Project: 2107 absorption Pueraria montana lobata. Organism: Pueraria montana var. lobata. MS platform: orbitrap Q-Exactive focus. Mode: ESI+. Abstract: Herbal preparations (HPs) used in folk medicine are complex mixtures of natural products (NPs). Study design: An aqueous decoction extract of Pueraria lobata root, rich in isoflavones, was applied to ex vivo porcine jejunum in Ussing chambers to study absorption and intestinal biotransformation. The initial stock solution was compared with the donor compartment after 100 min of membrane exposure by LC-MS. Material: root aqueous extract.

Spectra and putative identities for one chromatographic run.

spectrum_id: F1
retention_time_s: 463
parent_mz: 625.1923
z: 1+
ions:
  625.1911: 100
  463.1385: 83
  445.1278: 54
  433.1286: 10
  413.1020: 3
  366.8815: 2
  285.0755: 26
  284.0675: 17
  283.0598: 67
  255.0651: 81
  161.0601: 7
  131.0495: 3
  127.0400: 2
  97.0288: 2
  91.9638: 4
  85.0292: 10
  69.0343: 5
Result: Ion C32H33O13+, likely [M+H]+ of C32H32O13; structure open. Likely class: Isoflavonoids. Confidence 0.99.
Possible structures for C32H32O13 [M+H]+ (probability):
COc1ccc(-c2coc3c4c(ccc3c2=O)OC(c2ccc(O)c(OC)c2)C(COC2OC(CO)C(O)C(O)C2O)O4)cc1 (in silico) (15%)
none of these (85%)
Assigned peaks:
625.1911 C32H33O13+ precursor
463.1385 C26H23O8+
445.1278 C26H21O7+
433.1286 C25H21O7+
413.1020 C25H17O6+
285.0755 C16H13O5+
284.0675 C16H12O5+•
283.0598 C16H11O5+
255.0651 C15H11O4+
161.0601 C10H9O2+
131.0495 C9H7O+
85.0292 C4H5O2+
69.0343 C4H5O+

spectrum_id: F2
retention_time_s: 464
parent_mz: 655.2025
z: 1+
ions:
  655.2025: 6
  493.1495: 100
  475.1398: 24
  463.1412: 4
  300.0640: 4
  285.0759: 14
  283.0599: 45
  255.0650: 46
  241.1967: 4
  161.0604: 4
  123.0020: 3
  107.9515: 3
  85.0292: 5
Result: Ion C33H35O14+, likely [M+H]+ of C33H34O14; structure open. Likely class: Isoflavonoids. Confidence 0.96.
Possible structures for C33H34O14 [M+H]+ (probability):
COc1ccc(-c2coc3c4c(ccc3c2=O)OC(c2cc(OC)c(O)c(OC)c2)C(COC2OC(CO)C(O)C(O)C2O)O4)cc1 (in silico) (11%)
COc1ccc(-c2coc3c4c(ccc3c2=O)OC(c2cc(OC)c(OC3OC(CO)C(O)C(O)C3O)c(OC)c2)C(CO)O4)cc1 (in silico) (6%)
none of these (83%)
Assigned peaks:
655.2025 C33H35O14+ precursor
493.1495 C27H25O9+
475.1398 C27H23O8+
285.0759 C16H13O5+
283.0599 C16H11O5+
255.0650 C15H11O4+
161.0604 C10H9O2+
85.0292 C4H5O2+

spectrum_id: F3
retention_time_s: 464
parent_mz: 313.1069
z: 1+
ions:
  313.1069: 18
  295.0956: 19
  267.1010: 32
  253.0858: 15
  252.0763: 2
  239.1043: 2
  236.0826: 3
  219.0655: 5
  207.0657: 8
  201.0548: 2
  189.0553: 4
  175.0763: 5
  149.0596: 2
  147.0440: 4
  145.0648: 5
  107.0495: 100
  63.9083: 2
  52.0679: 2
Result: The ion is C18H17O5+. Confidence 1.00.
Possible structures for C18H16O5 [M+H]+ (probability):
Puerol B, COc1ccc(C2=CC(=O)OC2Cc2ccc(O)cc2)c(O)c1 (9%)
COc1cc(O)ccc1C1=CC(=O)OC1Cc1ccc(O)cc1 (7%)
COC1=C(c2ccc(O)cc2)C(Cc2ccc(O)cc2)OC1=O (4%)
none of these (80%)
Assigned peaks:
313.1069 C18H17O5+ precursor
295.0956 C18H15O4+
267.1010 C17H15O3+
253.0858 C16H13O3+
219.0655 C12H11O4+
207.0657 C11H11O4+
175.0763 C11H11O2+
145.0648 C10H9O+
107.0495 C7H7O+

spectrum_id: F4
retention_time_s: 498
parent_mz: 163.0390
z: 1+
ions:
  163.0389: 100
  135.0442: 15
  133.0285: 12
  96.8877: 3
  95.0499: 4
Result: Ion C9H7O3+, likely [M+H]+ of C9H6O3; structure open. Confidence 0.92.
Possible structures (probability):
4-Methylphthalic anhydride, Cc1ccc2c(c1)C(=O)OC2=O as [M+H]+ (43%)
3-hydroxy-4-methoxy-3H-2-benzofuran-1-one, COc1cccc2c1C(O)OC2=O as [M+H-H2O]+ (6%)
none of these (51%)
Assigned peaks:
163.0389 C9H7O3+ precursor
135.0442 C8H7O2+
133.0285 C8H5O2+

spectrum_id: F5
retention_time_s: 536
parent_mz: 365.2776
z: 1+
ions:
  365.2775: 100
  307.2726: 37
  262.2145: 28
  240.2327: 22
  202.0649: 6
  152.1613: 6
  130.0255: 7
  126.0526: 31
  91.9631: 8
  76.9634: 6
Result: [M+Na]+ of C19H38N2O3: Lauramidopropyl betaine, CCCCCCCCCCCC(=O)NCCC[N+](C)(C)CC(=O)[O-], or an isomer much like it. Likely class: Carboxylic acids and derivatives. Confidence 0.92.
Possible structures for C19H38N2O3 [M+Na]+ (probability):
Lauramidopropyl betaine, CCCCCCCCCCCC(=O)NCCC[N+](C)(C)CC(=O)[O-] (92%)
none of these (8%)
Assigned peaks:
365.2775 C19H38N2NaO3+ precursor
307.2726 C17H36N2NaO+
262.2145 C15H29NNaO+
240.2327 C15H30NO+
126.0526 C4H9NNaO2+

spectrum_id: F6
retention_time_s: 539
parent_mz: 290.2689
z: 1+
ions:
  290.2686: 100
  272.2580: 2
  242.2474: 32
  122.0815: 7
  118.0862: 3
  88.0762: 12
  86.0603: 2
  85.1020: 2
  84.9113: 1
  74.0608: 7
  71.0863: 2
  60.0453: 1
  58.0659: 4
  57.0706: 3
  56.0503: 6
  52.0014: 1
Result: Ion C16H36NO3+, likely [M+H]+ of C16H35NO3; structure open. Likely class: Organonitrogen compounds. Confidence 0.90.
Possible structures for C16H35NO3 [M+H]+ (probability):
N,N-bis(2-hydroxyethyl)dodecan-1-amine oxide, CCCCCCCCCCCC[N+]([O-])(CCO)CCO (49%)
none of these (51%)
Assigned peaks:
290.2686 C16H36NO3+ precursor
272.2580 C16H34NO2+
242.2474 C15H32NO+
122.0815 C4H12NO3+
118.0862 C5H12NO2+
88.0762 C4H10NO+
86.0603 C4H8NO+
85.1020 C6H13+
74.0608 C3H8NO+
71.0863 C5H11+
60.0453 C2H6NO+
58.0659 C3H8N+
57.0706 C4H9+
56.0503 C3H6N+

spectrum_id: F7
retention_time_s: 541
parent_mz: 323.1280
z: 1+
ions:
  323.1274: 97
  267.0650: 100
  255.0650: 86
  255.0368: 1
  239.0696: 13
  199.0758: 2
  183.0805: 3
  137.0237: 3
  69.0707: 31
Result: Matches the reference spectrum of neobavaisoflavone. Formula C20H18O4, ion [M+H]+, structure CC(C)=CCc1cc(-c2coc3cc(O)ccc3c2=O)ccc1O. Class: Phenylpropanoids and polyketides / Isoflavonoids.
Assigned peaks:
323.1274 C20H19O4+ precursor
267.0650 C16H11O4+
255.0650 C15H11O4+
239.0696 C15H11O3+
199.0758 C13H11O2+
183.0805 C13H11O+
137.0237 C7H5O3+
69.0707 C5H9+

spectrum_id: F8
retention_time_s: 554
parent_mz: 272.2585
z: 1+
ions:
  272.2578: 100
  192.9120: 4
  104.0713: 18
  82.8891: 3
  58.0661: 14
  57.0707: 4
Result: Ion C16H34NO2+, likely [M+H]+ of C16H33NO2; structure open. Likely class: Carboxylic acids and derivatives. Confidence 0.95.
Possible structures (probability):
2-(Dodecyldimethylammonio)acetate, CCCCCCCCCCCC[N+](C)(C)CC(=O)[O-] as [M+H]+ (37%)
dodecyl 2-(dimethylamino)acetate, CCCCCCCCCCCCOC(=O)CN(C)C as [M+H]+ (7%)
Dodecyl methacrylate, C=C(C)C(=O)OCCCCCCCCCCCC as [M+NH4]+ (5%)
none of these (51%)
Assigned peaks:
272.2578 C16H34NO2+ precursor
104.0713 C4H10NO2+
58.0661 C3H8N+
57.0707 C4H9+

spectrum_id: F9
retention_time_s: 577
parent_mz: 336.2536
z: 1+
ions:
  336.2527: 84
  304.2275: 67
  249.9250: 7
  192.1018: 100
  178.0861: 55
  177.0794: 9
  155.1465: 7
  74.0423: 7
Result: Ion C20H34NO3+, likely [M+H]+ of C20H33NO3; structure open. Confidence 0.99.
Possible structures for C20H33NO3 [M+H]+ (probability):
CCCCCCCCC1CCC(OC)c2[nH]c(C)c(OC)c(=O)c21 (19%)
CCCCCCCCC1CCCc2c1c(=O)c(OC)c(C)n2OC (9%)
none of these (72%)
Assigned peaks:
336.2527 C20H34NO3+ precursor
304.2275 C19H30NO2+
192.1018 C11H14NO2+
178.0861 C10H12NO2+

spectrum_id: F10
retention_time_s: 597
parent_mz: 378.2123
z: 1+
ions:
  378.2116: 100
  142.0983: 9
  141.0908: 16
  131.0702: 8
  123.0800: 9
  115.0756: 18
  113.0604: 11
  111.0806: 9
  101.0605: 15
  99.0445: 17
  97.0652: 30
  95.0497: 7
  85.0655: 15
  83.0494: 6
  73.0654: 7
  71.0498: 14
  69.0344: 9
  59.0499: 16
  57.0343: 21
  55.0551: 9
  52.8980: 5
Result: The ion is C17H32NO8+. Confidence 0.91.
Possible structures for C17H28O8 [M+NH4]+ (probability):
C(OCC(COCC1CO1)(COCC1CO1)COCC1CO1)C1CO1 (23%)
none of these (77%)
Assigned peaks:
378.2116 C17H32NO8+ precursor
141.0908 C8H13O2+
131.0702 C6H11O3+
123.0800 C8H11O+
115.0756 C6H11O2+
113.0604 C6H9O2+
111.0806 C7H11O+
101.0605 C5H9O2+
99.0445 C5H7O2+
97.0652 C6H9O+
95.0497 C6H7O+
85.0655 C5H9O+
83.0494 C5H7O+
73.0654 C4H9O+
71.0498 C4H7O+
69.0344 C4H5O+
59.0499 C3H7O+
57.0343 C3H5O+
55.0551 C4H7+

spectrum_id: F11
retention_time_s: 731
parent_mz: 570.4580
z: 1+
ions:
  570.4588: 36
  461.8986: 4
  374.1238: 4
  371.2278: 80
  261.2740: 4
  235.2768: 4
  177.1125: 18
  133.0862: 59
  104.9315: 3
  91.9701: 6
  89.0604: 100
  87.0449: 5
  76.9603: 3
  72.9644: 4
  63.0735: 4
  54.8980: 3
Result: Ion C29H64NO9+, likely [M+NH4]+ of C29H60O9; structure open. Likely class: Organooxygen compounds. Confidence 0.93.
Possible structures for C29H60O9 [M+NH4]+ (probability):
CCCCCCCCCCCC(C)OCCOCCOCCOCCOCCOCCOCCOCCO (26%)
CCCCCCCCCCCCCOCCOCCOCCOCCOCCOCCOCCOCCO (14%)
CCCCCCCCCCC(CC)OCCOCCOCCOCCOCCOCCOCCOCCO (in silico) (4%)
CCCCCCC(CCCCCC)OCCOCCOCCOCCOCCOCCOCCOCCO (in silico) (3%)
none of these (53%)
Assigned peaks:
570.4588 C29H64NO9+ precursor
371.2278 C16H35O9+
177.1125 C8H17O4+
133.0862 C6H13O3+
89.0604 C4H9O2+
87.0449 C4H7O2+

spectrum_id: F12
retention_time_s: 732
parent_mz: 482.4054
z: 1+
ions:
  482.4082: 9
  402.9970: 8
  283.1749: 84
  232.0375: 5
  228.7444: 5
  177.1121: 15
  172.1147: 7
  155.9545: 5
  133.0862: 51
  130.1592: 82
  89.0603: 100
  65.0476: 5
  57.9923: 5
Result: The ion is C25H56NO7+. Likely class: Organooxygen compounds. Confidence 0.97.
Assigned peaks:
482.4082 C25H56NO7+ precursor
283.1749 C12H27O7+

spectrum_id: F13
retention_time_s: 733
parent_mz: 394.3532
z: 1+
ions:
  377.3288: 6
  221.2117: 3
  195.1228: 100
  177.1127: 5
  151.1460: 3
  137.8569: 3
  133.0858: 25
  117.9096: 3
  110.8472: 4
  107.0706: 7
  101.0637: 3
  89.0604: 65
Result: Ion C21H48NO5+, likely [M+NH4]+ of C21H44O5; structure open. Likely class: Organooxygen compounds. Confidence 0.97.
Possible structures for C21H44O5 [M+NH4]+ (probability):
2-[2-[2-(2-tridecoxyethoxy)ethoxy]ethoxy]ethanol, CCCCCCCCCCCCCOCCOCCOCCOCCO (13%)
2-[2-[2-(2-tridecan-7-yloxyethoxy)ethoxy]ethoxy]ethanol, CCCCCCC(CCCCCC)OCCOCCOCCOCCO (6%)
CCCCCCCCCCCC(C)OCCOCCOCCOCCO (in silico) (4%)
none of these (77%)
Assigned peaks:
195.1228 C8H19O5+
107.0706 C4H11O3+

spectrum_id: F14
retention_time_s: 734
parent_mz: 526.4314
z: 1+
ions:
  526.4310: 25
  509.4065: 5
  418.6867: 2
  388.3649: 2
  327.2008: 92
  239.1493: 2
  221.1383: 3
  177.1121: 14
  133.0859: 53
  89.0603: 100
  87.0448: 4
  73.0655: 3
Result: Ion C27H60NO8+, likely [M+NH4]+ of C27H56O8; structure open. Likely class: Organooxygen compounds. Confidence 0.98.
Possible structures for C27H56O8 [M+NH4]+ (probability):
CCCCCCCCCCCCCOCCOCCOCCOCCOCCOCCOCCO (19%)
CCCCCCCCCCCC(C)OCCOCCOCCOCCOCCOCCOCCO (in silico) (10%)
none of these (71%)
Assigned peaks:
526.4310 C27H60NO8+ precursor
327.2008 C14H31O8+
87.0448 C4H7O2+

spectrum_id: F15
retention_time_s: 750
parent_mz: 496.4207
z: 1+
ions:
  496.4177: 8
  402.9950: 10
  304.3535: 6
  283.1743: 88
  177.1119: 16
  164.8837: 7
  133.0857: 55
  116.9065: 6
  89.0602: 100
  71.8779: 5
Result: Ion C26H58NO7+, likely [M+NH4]+ of C26H54O7; structure open. Likely class: Organooxygen compounds. Confidence 0.90.
Possible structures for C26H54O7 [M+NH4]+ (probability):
3,6,9,12,15,18-Hexaoxadotriacontan-1-ol, CCCCCCCCCCCCCCOCCOCCOCCOCCOCCOCCO (30%)
CCCCCCCCCCCCC(C)OCCOCCOCCOCCOCCOCCO (in silico) (7%)
none of these (63%)
Assigned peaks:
496.4177 C26H58NO7+ precursor
283.1743 C12H27O7+

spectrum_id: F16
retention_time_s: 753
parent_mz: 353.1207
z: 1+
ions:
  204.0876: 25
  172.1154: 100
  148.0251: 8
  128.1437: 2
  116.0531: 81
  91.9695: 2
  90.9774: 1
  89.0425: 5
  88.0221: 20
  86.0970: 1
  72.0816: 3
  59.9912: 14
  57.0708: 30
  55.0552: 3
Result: No annotation.

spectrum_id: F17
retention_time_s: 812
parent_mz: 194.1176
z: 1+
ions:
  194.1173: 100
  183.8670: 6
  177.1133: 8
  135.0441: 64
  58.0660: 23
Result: Ion C11H16NO2+, likely [M+H]+ of C11H15NO2; structure open. Confidence 0.93.
Possible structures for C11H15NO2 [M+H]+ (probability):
1,3-Benzodioxolylbutanamine, CCC(N)Cc1ccc2c(c1)OCO2 (12%)
none of these (88%)
Assigned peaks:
194.1173 C11H16NO2+ precursor
135.0441 C8H7O2+
58.0660 C3H8N+

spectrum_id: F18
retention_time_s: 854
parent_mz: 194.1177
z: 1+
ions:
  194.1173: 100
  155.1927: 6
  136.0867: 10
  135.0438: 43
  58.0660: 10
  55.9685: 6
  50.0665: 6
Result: Ion C11H16NO2+, likely [M+H]+ of C11H15NO2; structure open. Confidence 0.96.
Possible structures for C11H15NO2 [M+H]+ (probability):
1,3-Benzodioxolylbutanamine, CCC(N)Cc1ccc2c(c1)OCO2 (8%)
CCC(N)Cc1ccc2cc1OCO2 (4%)
CNC(C)Cc1cccc(C(=O)O)c1 (in silico) (3%)
none of these (85%)
Assigned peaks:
194.1173 C11H16NO2+ precursor
135.0438 C8H7O2+
58.0660 C3H8N+

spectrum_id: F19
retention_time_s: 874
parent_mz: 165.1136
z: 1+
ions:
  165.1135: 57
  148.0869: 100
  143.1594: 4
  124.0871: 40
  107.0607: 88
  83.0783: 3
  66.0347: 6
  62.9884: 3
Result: The ion is C8H13N4+. Confidence 1.00.
Assigned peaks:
165.1135 C8H13N4+ precursor
148.0869 C8H10N3+
124.0871 C6H10N3+
107.0607 C6H7N2+
66.0347 C4H4N+

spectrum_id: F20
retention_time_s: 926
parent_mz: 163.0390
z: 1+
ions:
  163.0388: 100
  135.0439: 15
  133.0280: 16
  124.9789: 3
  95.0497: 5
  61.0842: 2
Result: Ion C9H7O3+, likely [M+H]+ of C9H6O3; structure open. Confidence 0.93.
Possible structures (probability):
4-Methylphthalic anhydride, Cc1ccc2c(c1)C(=O)OC2=O as [M+H]+ (49%)
3-hydroxy-4-methoxy-3H-2-benzofuran-1-one, COc1cccc2c1C(O)OC2=O as [M+H-H2O]+ (8%)
3-hydroxy-5-methoxy-3H-2-benzofuran-1-one, COc1ccc2c(c1)C(O)OC2=O as [M+H-H2O]+ (4%)
none of these (39%)
Assigned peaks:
163.0388 C9H7O3+ precursor
135.0439 C8H7O2+
133.0280 C8H5O2+
